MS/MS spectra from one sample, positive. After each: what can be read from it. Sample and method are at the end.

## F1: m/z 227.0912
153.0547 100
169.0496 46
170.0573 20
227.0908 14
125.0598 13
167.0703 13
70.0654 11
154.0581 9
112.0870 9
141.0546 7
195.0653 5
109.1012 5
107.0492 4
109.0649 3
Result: Formula only (level 4): C11H14O5, [M+H]+. Retention time: 51 s.
Peak assignments: 227.0908 C11H15O5+ precursor; 195.0653 C10H11O4+ (loss of CH4O); 170.0573 C8H10O4+•; 169.0496 C8H9O4+ (loss of C3H6O); 167.0703 C9H11O3+ (loss of C2H4O2); 153.0547 C8H9O3+ (loss of C3H6O2); 141.0546 C7H9O3+ (loss of C4H6O2); 125.0598 C7H9O2+; 109.1012 C8H13+

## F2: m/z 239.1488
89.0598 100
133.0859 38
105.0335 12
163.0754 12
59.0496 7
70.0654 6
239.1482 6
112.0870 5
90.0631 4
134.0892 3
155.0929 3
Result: The ion is C10H23O6+. May be an in-source fragment. Retention time: 52 s.
Peak assignments: 239.1482 C10H23O6+ precursor; 105.0335 C7H5O+; 89.0598 C4H9O2+; 59.0496 C3H7O+

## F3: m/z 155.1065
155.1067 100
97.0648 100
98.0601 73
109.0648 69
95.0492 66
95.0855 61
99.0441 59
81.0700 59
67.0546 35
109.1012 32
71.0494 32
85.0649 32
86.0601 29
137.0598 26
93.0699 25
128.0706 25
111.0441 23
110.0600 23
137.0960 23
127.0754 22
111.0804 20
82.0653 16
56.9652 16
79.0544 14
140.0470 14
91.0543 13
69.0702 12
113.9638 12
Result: Likely formula C9H14O2 ([M+H]+, ion C9H15O2+). Retention time: 53 s.
Peak assignments: 155.1067 C9H15O2+ precursor; 137.0960 C9H13O+ (loss of H2O); 127.0754 C7H11O2+ (loss of C2H4); 111.0804 C7H11O+ (loss of C2H4O); 111.0441 C6H7O2+ (loss of C3H8); 109.1012 C8H13+ (loss of CH2O2); 109.0648 C7H9O+ (loss of C2H6O); 99.0441 C5H7O2+ (loss of C4H8); 97.0648 C6H9O+ (loss of C3H6O); 95.0855 C7H11+ (loss of C2H4O2); 95.0492 C6H7O+ (loss of C3H8O); 93.0699 C7H9+ (loss of C2H6O2); 91.0543 C7H7+ (loss of C2H8O2); 85.0649 C5H9O+ (loss of C4H6O); 81.0700 C6H9+ (loss of C3H6O2); 79.0544 C6H7+ (loss of C3H8O2); 71.0494 C4H7O+ (loss of C5H8O); 69.0702 C5H9+ (loss of C4H6O2); 67.0546 C5H7+ (loss of C4H8O2)

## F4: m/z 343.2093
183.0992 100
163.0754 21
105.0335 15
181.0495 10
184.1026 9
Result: The ion is C16H32NaO6+. Retention time: 54 s.
Peak assignments: 183.0992 C8H16NaO3+; 163.0754 C10H11O2+; 105.0335 C7H5O+

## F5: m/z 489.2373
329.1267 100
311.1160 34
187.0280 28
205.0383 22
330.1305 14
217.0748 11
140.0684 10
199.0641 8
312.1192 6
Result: No confident match or formula. Retention time: 54 s.

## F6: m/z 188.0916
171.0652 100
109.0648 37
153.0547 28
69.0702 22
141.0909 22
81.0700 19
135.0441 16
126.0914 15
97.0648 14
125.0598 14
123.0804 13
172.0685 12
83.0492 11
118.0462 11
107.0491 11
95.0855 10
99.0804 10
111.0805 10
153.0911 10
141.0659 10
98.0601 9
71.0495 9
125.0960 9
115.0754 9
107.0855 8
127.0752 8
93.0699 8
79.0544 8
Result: Likely formula C8H10O4 ([M+NH4]+, ion C8H14NO4+). Retention time: 55 s.
Peak assignments: 171.0652 C8H11O4+ (loss of NH3); 153.0547 C8H9O3+ (loss of H2O + NH3); 135.0441 C8H7O2+ (loss of 2 H2O + NH3); 127.0752 C7H11O2+ (loss of CH3NO2); 125.0598 C7H9O2+ (loss of CH5NO2); 115.0754 C6H11O2+ (loss of C2H3NO2); 111.0805 C7H11O+ (loss of CH3NO3); 109.0648 C7H9O+ (loss of CH5NO3); 107.0491 C7H7O+ (loss of CH7NO3); 99.0804 C6H11O+ (loss of C2H3NO3); 97.0648 C6H9O+ (loss of C2H5NO3); 95.0855 C7H11+ (loss of CH3NO4); 93.0699 C7H9+ (loss of CH5NO4); 83.0492 C5H7O+; 81.0700 C6H9+; 79.0544 C6H7+; 71.0495 C4H7O+; 69.0702 C5H9+

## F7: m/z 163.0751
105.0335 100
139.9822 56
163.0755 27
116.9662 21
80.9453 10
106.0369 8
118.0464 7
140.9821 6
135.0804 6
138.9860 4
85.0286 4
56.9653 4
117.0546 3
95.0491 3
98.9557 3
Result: The ion is C10H11O2+. May be an in-source fragment. Retention time: 58 s.
Peak assignments: 163.0755 C10H11O2+ precursor; 105.0335 C7H5O+ (loss of C3H6O)

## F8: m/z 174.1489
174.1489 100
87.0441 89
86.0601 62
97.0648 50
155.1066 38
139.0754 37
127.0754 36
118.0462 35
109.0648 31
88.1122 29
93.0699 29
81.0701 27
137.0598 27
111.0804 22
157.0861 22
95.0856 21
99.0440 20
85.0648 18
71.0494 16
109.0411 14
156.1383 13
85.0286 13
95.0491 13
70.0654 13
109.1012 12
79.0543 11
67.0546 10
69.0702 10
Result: Likely formula C9H19NO2 ([M+H]+, ion C9H20NO2+). Retention time: 58 s.
Possible structures for C9H19NO2 [M+H]+ (probability): 4-(pentan-2-ylamino)butanoic acid, CCCC(C)NCCCC(=O)O (0.10); 4-(pentylamino)butanoic acid, CCCCCNCCCC(=O)O (0.08); 4-(2-methylbutylamino)butanoic acid, CCC(C)CNCCCC(=O)O (0.05); something else (0.77)
Peak assignments: 174.1489 C9H20NO2+ precursor; 156.1383 C9H18NO+ (loss of H2O); 111.0804 C7H11O+ (loss of C2H9NO); 109.1012 C8H13+ (loss of CH7NO2); 97.0648 C6H9O+ (loss of C3H11NO); 95.0856 C7H11+ (loss of C2H9NO2); 95.0491 C6H7O+ (loss of C3H13NO); 93.0699 C7H9+ (loss of C2H11NO2); 88.1122 C5H14N+ (loss of C4H6O2); 87.0441 C4H7O2+ (loss of C5H13N); 86.0601 C4H8NO+ (loss of C5H12O); 85.0648 C5H9O+ (loss of C4H11NO); 85.0286 C4H5O2+ (loss of C5H15N); 81.0701 C6H9+ (loss of C3H11NO2); 79.0543 C6H7+ (loss of C3H13NO2); 71.0494 C4H7O+; 70.0654 C4H8N+; 69.0702 C5H9+; 67.0546 C5H7+

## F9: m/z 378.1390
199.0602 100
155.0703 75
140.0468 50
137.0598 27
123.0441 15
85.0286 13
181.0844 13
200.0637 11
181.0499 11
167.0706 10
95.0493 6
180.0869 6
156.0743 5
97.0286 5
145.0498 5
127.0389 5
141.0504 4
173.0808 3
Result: Glucosyringic acid, COc1cc(C(=O)O)cc(OC)c1OC1OC(CO)C(O)C(O)C1O or a close isomer (C15H20O10, [M+NH4]+). Likely class: Tannins. Retention time: 58 s.
Possible structures for C15H20O10 [M+NH4]+ (probability): Glucosyringic acid, COc1cc(C(=O)O)cc(OC)c1OC1OC(CO)C(O)C(O)C1O (0.40); Benzoic acid + 1O, 2MeO, O-Hex, COc1cc(C(=O)OC2OC(CO)C(O)C(O)C2O)cc(OC)c1O (0.12); something else (0.48)
Peak assignments: 199.0602 C9H11O5+; 181.0499 C9H9O4+; 180.0869 C6H14NO5+; 167.0706 C9H11O3+; 155.0703 C8H11O3+; 145.0498 C6H9O4+; 140.0468 C7H8O3+•; 137.0598 C8H9O2+; 127.0389 C6H7O3+; 123.0441 C7H7O2+; 97.0286 C5H5O2+; 95.0493 C6H7O+; 85.0286 C4H5O2+

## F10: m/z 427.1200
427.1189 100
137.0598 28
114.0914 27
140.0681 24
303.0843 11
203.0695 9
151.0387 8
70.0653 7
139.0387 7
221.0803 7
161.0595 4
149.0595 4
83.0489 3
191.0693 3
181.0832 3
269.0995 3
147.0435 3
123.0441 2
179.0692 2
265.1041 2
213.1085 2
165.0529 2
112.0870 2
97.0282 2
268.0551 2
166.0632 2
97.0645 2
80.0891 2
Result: Unassigned. Retention time: 59 s.

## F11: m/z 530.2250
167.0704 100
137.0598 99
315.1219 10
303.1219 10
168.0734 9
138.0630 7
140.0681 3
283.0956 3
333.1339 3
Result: Likely formula C24H32O12 ([M+NH4]+, ion C24H36NO12+). Retention time: 59 s.
Peak assignments: 303.1219 C17H19O5+; 167.0704 C9H11O3+; 137.0598 C8H9O2+

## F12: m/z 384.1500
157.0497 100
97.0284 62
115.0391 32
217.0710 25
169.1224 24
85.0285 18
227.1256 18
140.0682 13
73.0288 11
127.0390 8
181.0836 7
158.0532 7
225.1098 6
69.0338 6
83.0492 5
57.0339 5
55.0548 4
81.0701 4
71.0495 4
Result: Likely formula C14H22O11 ([M+NH4]+, ion C14H26NO11+). Retention time: 61 s.
Peak assignments: 217.0710 C9H13O6+; 169.1224 C10H17O2+; 157.0497 C7H9O4+; 127.0390 C6H7O3+; 115.0391 C5H7O3+; 97.0284 C5H5O2+; 85.0285 C4H5O2+; 83.0492 C5H7O+; 73.0288 C3H5O2+; 69.0338 C4H5O+; 57.0339 C3H5O+; 55.0548 C4H7+

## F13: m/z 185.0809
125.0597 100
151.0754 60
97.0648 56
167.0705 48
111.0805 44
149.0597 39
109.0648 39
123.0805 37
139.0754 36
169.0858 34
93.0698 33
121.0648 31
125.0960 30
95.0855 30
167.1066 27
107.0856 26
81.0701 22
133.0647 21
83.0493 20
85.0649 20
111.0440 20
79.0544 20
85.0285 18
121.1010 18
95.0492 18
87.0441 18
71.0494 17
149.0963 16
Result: Ion C9H13O4+; neutral C9H12O4, RDBE 4; structure open. Retention time: 62 s.
Peak assignments: 167.0705 C9H11O3+ (loss of H2O); 149.0597 C9H9O2+ (loss of 2 H2O); 139.0754 C8H11O2+ (loss of CH2O2); 125.0597 C7H9O2+ (loss of C2H4O2); 121.0648 C8H9O+ (loss of CH2O2 + H2O); 111.0805 C7H11O+ (loss of C2H2O3); 111.0440 C6H7O2+ (loss of C3H6O2); 109.0648 C7H9O+ (loss of C2H4O3); 107.0856 C8H11+ (loss of CH2O4); 97.0648 C6H9O+ (loss of C3H4O3); 95.0855 C7H11+ (loss of C2H2O4); 95.0492 C6H7O+ (loss of C3H6O3); 93.0698 C7H9+ (loss of C2H4O4); 87.0441 C4H7O2+ (loss of C5H6O2); 85.0649 C5H9O+; 85.0285 C4H5O2+; 83.0493 C5H7O+; 81.0701 C6H9+; 79.0544 C6H7+; 71.0494 C4H7O+

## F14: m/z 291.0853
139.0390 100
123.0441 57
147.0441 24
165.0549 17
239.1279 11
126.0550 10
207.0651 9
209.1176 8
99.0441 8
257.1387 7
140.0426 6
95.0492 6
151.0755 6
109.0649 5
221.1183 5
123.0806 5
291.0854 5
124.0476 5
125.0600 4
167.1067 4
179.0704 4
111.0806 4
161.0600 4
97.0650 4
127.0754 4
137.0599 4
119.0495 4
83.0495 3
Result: [M+H]+ of C15H14O6. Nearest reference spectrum epicatechin, Oc1cc(O)c2c(c1)OC(c1ccc(O)c(O)c1)C(O)C2; the fit is partial, so an isomer is as likely. Alternative with the same formula: 3`,4,4`,5,7-Pentahydroxyflavan (Oc1cc(O)c2c(c1)OC(c1ccc(O)c(O)c1)CC2O). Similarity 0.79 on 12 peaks. Retention time: 63 s.
Peak assignments: 291.0854 C15H15O6+ precursor; 207.0651 C11H11O4+ (loss of C4H4O2); 179.0704 C10H11O3+; 165.0549 C9H9O3+; 161.0600 C10H9O2+; 147.0441 C9H7O2+; 139.0390 C7H7O3+; 123.0441 C7H7O2+; 119.0495 C8H7O+; 95.0492 C6H7O+

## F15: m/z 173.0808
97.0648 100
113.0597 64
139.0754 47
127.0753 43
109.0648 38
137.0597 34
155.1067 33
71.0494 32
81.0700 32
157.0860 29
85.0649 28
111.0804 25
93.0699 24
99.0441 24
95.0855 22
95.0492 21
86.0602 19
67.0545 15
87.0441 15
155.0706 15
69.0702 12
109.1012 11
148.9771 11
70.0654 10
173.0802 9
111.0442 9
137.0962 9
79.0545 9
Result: The ion is best explained as C8H13O4+. Retention time: 64 s.
Peak assignments: 173.0802 C8H13O4+ precursor; 155.0706 C8H11O3+ (loss of H2O); 137.0597 C8H9O2+ (loss of 2 H2O); 127.0753 C7H11O2+ (loss of CH2O2); 113.0597 C6H9O2+ (loss of C2H4O2); 111.0804 C7H11O+ (loss of CH2O3); 111.0442 C6H7O2+ (loss of C2H6O2); 109.0648 C7H9O+ (loss of CH2O2 + H2O); 99.0441 C5H7O2+ (loss of C3H6O2); 97.0648 C6H9O+ (loss of C2H4O3); 95.0855 C7H11+ (loss of CH2O4); 95.0492 C6H7O+ (loss of C2H6O3); 93.0699 C7H9+ (loss of CH4O4); 87.0441 C4H7O2+ (loss of C4H6O2); 85.0649 C5H9O+ (loss of C3H4O3); 81.0700 C6H9+ (loss of C2H4O4); 79.0545 C6H7+ (loss of C2H6O4); 71.0494 C4H7O+; 69.0702 C5H9+; 67.0545 C5H7+

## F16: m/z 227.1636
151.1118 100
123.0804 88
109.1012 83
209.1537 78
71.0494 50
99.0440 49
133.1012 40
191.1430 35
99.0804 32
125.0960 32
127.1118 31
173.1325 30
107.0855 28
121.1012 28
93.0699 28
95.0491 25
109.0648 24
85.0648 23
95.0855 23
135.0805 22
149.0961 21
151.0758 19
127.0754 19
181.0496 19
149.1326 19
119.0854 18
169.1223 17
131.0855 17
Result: Likely formula C13H22O3 ([M+H]+, ion C13H23O3+). Retention time: 65 s.
Peak assignments: 209.1537 C13H21O2+ (loss of H2O); 191.1430 C13H19O+ (loss of 2 H2O); 173.1325 C13H17+ (loss of 3 H2O); 169.1223 C10H17O2+ (loss of C3H6O); 151.1118 C10H15O+ (loss of C3H8O2); 149.1326 C11H17+ (loss of C2H6O3); 149.0961 C10H13O+ (loss of C3H10O2); 131.0855 C10H11+ (loss of C3H12O3); 127.1118 C8H15O+; 127.0754 C7H11O2+; 119.0854 C9H11+; 109.1012 C8H13+; 109.0648 C7H9O+; 107.0855 C8H11+; 99.0804 C6H11O+; 99.0440 C5H7O2+; 95.0855 C7H11+; 95.0491 C6H7O+; 93.0699 C7H9+; 85.0648 C5H9O+; 71.0494 C4H7O+

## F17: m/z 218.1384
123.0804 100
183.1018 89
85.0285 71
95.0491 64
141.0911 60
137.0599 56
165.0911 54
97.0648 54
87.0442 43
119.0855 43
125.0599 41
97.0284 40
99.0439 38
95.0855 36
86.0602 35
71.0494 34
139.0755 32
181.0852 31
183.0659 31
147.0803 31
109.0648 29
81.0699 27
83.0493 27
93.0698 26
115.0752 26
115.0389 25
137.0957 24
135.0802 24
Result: The ion is C10H20NO4+. Retention time: 65 s.
Peak assignments: 183.1018 C10H15O3+ (loss of H2O + NH3); 165.0911 C10H13O2+ (loss of 2 H2O + NH3); 147.0803 C10H11O+ (loss of H9NO3); 141.0911 C8H13O2+ (loss of C2H7NO2); 139.0755 C8H11O2+ (loss of C2H9NO2); 137.0957 C9H13O+ (loss of CH7NO3); 137.0599 C8H9O2+ (loss of C2H11NO2); 125.0599 C7H9O2+ (loss of C3H11NO2); 119.0855 C9H11+ (loss of CH9NO4); 115.0752 C6H11O2+; 115.0389 C5H7O3+; 109.0648 C7H9O+; 99.0439 C5H7O2+; 97.0648 C6H9O+; 97.0284 C5H5O2+; 95.0855 C7H11+; 95.0491 C6H7O+; 93.0698 C7H9+; 87.0442 C4H7O2+; 85.0285 C4H5O2+; 83.0493 C5H7O+; 81.0699 C6H9+; 71.0494 C4H7O+

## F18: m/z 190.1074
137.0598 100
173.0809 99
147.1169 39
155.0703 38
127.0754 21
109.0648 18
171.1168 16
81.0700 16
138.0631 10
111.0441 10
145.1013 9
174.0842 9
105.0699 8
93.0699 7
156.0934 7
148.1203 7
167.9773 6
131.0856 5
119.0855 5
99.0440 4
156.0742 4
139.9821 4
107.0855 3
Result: Likely formula C8H12O4 ([M+NH4]+, ion C8H16NO4+). Retention time: 66 s.
Peak assignments: 173.0809 C8H13O4+ (loss of NH3); 155.0703 C8H11O3+ (loss of H2O + NH3); 137.0598 C8H9O2+ (loss of 2 H2O + NH3); 127.0754 C7H11O2+ (loss of CH5NO2); 111.0441 C6H7O2+ (loss of C2H9NO2); 109.0648 C7H9O+ (loss of CH7NO3); 99.0440 C5H7O2+ (loss of C3H9NO2); 93.0699 C7H9+ (loss of CH7NO4); 81.0700 C6H9+

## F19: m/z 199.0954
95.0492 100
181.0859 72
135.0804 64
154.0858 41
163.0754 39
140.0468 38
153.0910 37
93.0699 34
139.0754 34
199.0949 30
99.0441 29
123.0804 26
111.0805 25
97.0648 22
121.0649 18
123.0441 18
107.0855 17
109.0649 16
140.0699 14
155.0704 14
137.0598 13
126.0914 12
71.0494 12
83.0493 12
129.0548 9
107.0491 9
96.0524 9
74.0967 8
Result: Likely formula C10H14O4 ([M+H]+, ion C10H15O4+). Retention time: 67 s.
Peak assignments: 199.0949 C10H15O4+ precursor; 181.0859 C10H13O3+ (loss of H2O); 163.0754 C10H11O2+ (loss of 2 H2O); 155.0704 C8H11O3+ (loss of C2H4O); 153.0910 C9H13O2+ (loss of CH2O2); 140.0468 C7H8O3+•; 139.0754 C8H11O2+ (loss of C2H4O2); 137.0598 C8H9O2+ (loss of C2H6O2); 129.0548 C6H9O3+ (loss of C4H6O); 123.0441 C7H7O2+ (loss of C3H8O2); 121.0649 C8H9O+ (loss of C2H6O3); 111.0805 C7H11O+ (loss of C3H4O3); 109.0649 C7H9O+ (loss of C3H6O3); 107.0855 C8H11+ (loss of C2H4O4); 107.0491 C7H7O+ (loss of C3H8O3); 99.0441 C5H7O2+; 97.0648 C6H9O+; 95.0492 C6H7O+; 93.0699 C7H9+; 83.0493 C5H7O+; 71.0494 C4H7O+

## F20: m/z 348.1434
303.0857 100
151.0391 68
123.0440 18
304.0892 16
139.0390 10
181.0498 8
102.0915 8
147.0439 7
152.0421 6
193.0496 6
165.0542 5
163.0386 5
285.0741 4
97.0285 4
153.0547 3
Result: The ion is C18H22NO6+. Retention time: 67 s.
Peak assignments: 303.0857 C16H15O6+ (loss of C2H7N); 285.0741 C16H13O5+ (loss of C2H9NO); 193.0496 C10H9O4+; 181.0498 C9H9O4+; 165.0542 C9H9O3+; 163.0386 C9H7O3+; 151.0391 C8H7O3+; 147.0439 C9H7O2+; 139.0390 C7H7O3+; 123.0440 C7H7O2+; 102.0915 C5H12NO+

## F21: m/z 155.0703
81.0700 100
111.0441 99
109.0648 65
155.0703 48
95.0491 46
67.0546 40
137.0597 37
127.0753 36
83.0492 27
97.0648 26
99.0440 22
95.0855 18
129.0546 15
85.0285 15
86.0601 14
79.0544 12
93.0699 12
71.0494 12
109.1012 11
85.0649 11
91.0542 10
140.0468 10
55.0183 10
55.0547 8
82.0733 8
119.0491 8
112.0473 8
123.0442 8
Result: The ion is C8H11O3+. Retention time: 68 s.
Peak assignments: 155.0703 C8H11O3+ precursor; 140.0468 C7H8O3+•; 137.0597 C8H9O2+ (loss of H2O); 129.0546 C6H9O3+ (loss of C2H2); 127.0753 C7H11O2+ (loss of CO); 123.0442 C7H7O2+ (loss of CH4O); 119.0491 C8H7O+ (loss of 2 H2O); 111.0441 C6H7O2+ (loss of C2H4O); 109.0648 C7H9O+ (loss of CH2O2); 99.0440 C5H7O2+ (loss of C3H4O); 97.0648 C6H9O+ (loss of C2H2O2); 95.0491 C6H7O+ (loss of C2H4O2); 93.0699 C7H9+ (loss of CH2O3); 91.0542 C7H7+ (loss of CH2O2 + H2O); 85.0649 C5H9O+ (loss of C3H2O2); 85.0285 C4H5O2+ (loss of C4H6O); 83.0492 C5H7O+ (loss of C3H4O2); 81.0700 C6H9+ (loss of C2H2O3); 79.0544 C6H7+ (loss of C2H4O3); 71.0494 C4H7O+ (loss of C4H4O2); 67.0546 C5H7+ (loss of C3H4O3); 55.0547 C4H7+; 55.0183 C3H3O+

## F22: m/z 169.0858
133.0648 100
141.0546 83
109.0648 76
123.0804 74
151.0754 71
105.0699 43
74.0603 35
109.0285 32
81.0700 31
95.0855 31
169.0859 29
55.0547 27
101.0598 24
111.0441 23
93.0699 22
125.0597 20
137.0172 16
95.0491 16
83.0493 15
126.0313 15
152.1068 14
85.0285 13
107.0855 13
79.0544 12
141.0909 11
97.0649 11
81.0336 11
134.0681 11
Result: Likely formula C9H12O3 ([M+H]+, ion C9H13O3+). Retention time: 70 s.
Peak assignments: 169.0859 C9H13O3+ precursor; 151.0754 C9H11O2+ (loss of H2O); 141.0909 C8H13O2+ (loss of CO); 141.0546 C7H9O3+ (loss of C2H4); 133.0648 C9H9O+ (loss of 2 H2O); 126.0313 C6H6O3+•; 125.0597 C7H9O2+ (loss of C2H4O); 111.0441 C6H7O2+ (loss of C3H6O); 109.0648 C7H9O+ (loss of C2H4O2); 109.0285 C6H5O2+ (loss of C3H8O); 107.0855 C8H11+ (loss of CH2O3); 105.0699 C8H9+ (loss of CH2O2 + H2O); 101.0598 C5H9O2+ (loss of C4H4O); 97.0649 C6H9O+ (loss of C3H4O2); 95.0855 C7H11+ (loss of C2H2O3); 95.0491 C6H7O+ (loss of C3H6O2); 93.0699 C7H9+ (loss of C2H4O3); 85.0285 C4H5O2+ (loss of C5H8O); 83.0493 C5H7O+ (loss of C4H6O2); 81.0700 C6H9+ (loss of C3H4O3); 81.0336 C5H5O+ (loss of C4H8O2); 79.0544 C6H7+ (loss of C3H6O3); 55.0547 C4H7+

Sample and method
Sample origin: Homo sapiens
Mass spectrometer: Q Exactive
Extract: ethanol-water (9:1)
Method: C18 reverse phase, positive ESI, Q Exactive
Material: oral cavity swab
Time: day 2
